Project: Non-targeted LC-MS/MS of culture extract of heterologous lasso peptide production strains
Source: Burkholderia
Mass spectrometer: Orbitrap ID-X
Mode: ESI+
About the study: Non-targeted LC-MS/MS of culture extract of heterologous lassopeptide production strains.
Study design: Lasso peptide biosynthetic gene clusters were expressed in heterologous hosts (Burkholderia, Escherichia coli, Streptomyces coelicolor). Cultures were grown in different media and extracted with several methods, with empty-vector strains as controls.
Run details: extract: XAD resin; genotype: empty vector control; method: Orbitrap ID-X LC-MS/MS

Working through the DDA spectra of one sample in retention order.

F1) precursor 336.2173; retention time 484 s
81.070 23 C6H9+
98.060 100 C5H8NO+
107.085 27 C8H11+
119.085 17 C9H11+
121.101 15 C9H13+
133.101 12
145.101 12 C11H13+
161.132 14 C12H17+
175.148 13 C13H19+
336.217 35 C19H30NO4+ precursor
Interpretation: Ion formula C19H30NO4+; adduct and structure open. Confidence 0.98.

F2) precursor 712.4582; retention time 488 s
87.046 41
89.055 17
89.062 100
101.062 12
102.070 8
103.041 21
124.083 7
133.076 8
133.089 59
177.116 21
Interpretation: Not annotated.

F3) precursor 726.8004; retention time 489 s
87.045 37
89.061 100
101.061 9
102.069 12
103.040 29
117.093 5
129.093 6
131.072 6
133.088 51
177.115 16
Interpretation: No annotation.

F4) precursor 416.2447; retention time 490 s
81.070 13 C6H9+
95.086 13 C7H11+
98.060 100 C5H8NO+
99.044 18 C5H7O2+
133.101 20
136.076 14 C8H10NO+
145.101 18 C11H13+
154.086 43 C8H12NO2+
208.134 65 C12H18NO2+
416.246 62 C24H34NO5+ precursor
Interpretation: Ion formula probably C24H34NO5+. Confidence 0.80.

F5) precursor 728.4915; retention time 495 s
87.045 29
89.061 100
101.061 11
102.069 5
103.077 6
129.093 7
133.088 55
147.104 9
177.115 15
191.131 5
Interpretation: Not annotated.
